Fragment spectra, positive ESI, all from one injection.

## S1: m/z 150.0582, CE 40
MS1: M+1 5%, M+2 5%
{"msms": [[56.050,100,"C3H6N+ (loss of C2H6O2S)"],[104.053,80,"C4H10NS+ (loss of CH2O2)"],[133.032,48,"C5H9O2S+ (loss of NH3)"],[61.011,41,"C2H5S+ (loss of C3H7NO2)"],[102.055,28,"C4H8NO2+ (loss of CH4S)"],[87.026,11,"C4H7S+ (loss of CH5NO2)"],[74.060,7,"C3H8NO+ (loss of C2H4OS)"],[150.059,4,"C5H12NO2S+ (precursor)"],[84.044,4,"C4H6NO+ (loss of CH6OS)"],[74.024,3,"C2H4NO2+ (loss of C3H8S)"],[85.029,3,"C4H5O2+ (loss of CH7NS)"]]}
Annotation: [M+H]+ of Methionine (C5H11NO2S); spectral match. CSCCC(N)C(=O)O. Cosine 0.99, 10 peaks. RT = 8.1 min

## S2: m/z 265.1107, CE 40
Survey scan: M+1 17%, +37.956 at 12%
{"msms": [[122.071,100,"C6H8N3+ (loss of C6H9NOS)"],[144.048,22,"C6H10NOS+ (loss of C6H7N3)"],[81.045,6,"C4H5N2+ (loss of C8H12N2OS)"],[127.073,2]]}
Annotation: Ion formula C12H17N4OS+; adduct and structure open. RT = 8.1 min

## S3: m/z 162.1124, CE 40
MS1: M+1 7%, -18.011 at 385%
{"msms": [[162.113,100,"C7H16NO3+ (precursor)"],[100.076,88,"C5H10NO+ (loss of C2H6O2)"],[84.044,14,"C4H6NO+ (loss of C3H10O2)"],[118.086,11,"C5H12NO2+ (loss of C2H4O)"],[116.071,8,"C5H10NO2+ (loss of C2H6O)"],[59.049,8,"C3H7O+ (loss of C4H9NO2)"],[144.102,8,"C7H14NO2+ (loss of H2O)"],[145.110,7],[102.091,5,"C5H12NO+ (loss of C2H4O2)"],[130.050,4],[74.060,3],[62.060,3],[72.081,3],[106.043,3],[71.981,3],[125.140,2],[65.023,2],[53.996,2]]}
Annotation: Ion formula C7H16NO3+; adduct and structure open. RT = 8.2 min

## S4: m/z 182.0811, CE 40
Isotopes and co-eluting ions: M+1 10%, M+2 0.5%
{"msms": [[136.076,100,"C8H10NO+ (loss of CH2O2)"],[123.044,52,"C7H7O2+ (loss of C2H5NO)"],[119.049,35,"C8H7O+ (loss of CH5NO2)"],[147.044,19,"C9H7O2+ (loss of H2O + NH3)"],[165.055,16,"C9H9O3+ (loss of NH3)"],[91.054,15,"C7H7+ (loss of C2H5NO3)"],[95.049,6,"C6H7O+ (loss of C3H5NO2)"]]}
Annotation: Neutral formula C9H11NO3 ([M+H]+); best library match Tyrosine, SMILES NC(Cc1ccc(O)cc1)C(=O)O. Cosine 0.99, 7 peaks. RT = 8.5 min

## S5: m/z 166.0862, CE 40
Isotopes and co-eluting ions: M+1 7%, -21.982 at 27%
{"msms": [[120.081,100,"C8H10N+ (loss of CH2O2)"],[124.048,13],[120.053,7],[120.020,6],[143.036,6],[96.053,5],[103.054,5,"C8H7+ (loss of CH5NO2)"],[123.044,4],[107.049,3],[95.049,3],[148.047,3],[131.049,3],[119.019,3],[102.009,2]]}
Annotation: Ion C9H12NO2+, likely [M+H]+ of C9H11NO2; structure open. RT = 8.6 min

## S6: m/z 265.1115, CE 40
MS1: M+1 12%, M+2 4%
{"msms": [[122.071,100,"C6H8N3+ (loss of C6H9NOS)"],[144.048,26,"C6H10NOS+ (loss of C6H7N3)"],[81.045,6,"C4H5N2+ (loss of C8H12N2OS)"]]}
Annotation: Ion formula C12H17N4OS+; adduct and structure open. Class: Diazines. RT = 8.7 min

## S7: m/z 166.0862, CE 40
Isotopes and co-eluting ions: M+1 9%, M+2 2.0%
{"msms": [[120.081,100,"C8H10N+ (loss of CH2O2)"],[120.020,6],[103.054,5,"C8H7+ (loss of CH5NO2)"],[143.036,3],[119.019,2],[131.049,2,"C9H7O+ (loss of H2O + NH3)"],[166.086,2,"C9H12NO2+ (precursor)"],[107.050,2,"C7H7O+ (loss of C2H5NO)"],[102.010,2]]}
Annotation: Level 2: Phenylalanine | C9H11NO2 | [M+H]+ | c1ccc(CC(N)C(=O)O)cc1. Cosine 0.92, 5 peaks. RT = 9.1 min

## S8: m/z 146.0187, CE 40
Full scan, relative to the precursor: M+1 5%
{"msms": [[104.992,100,"C2H2FN2S+ (loss of C2H3N)"],[118.097,6],[130.155,6],[93.927,6],[57.001,5]]}
Annotation: Level 4: C4H5FN3S+. RT = 9.4 min

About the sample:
Species: Mus musculus
Mass spectrometer: Thermo Q Exactive Plus Orbitrap
Sample: material: bone marrow-derived macrophages; treatment: untreated; genotype: ApoE knockout; chromatography: HILIC; XBridge Amide (100 x 4.6mm, 3.5um)
Project: Apolipoprotein E suppresses hyperlipidemia-driven hematopoiesis & inflammation by controlling mitochondrial metabolism
Repository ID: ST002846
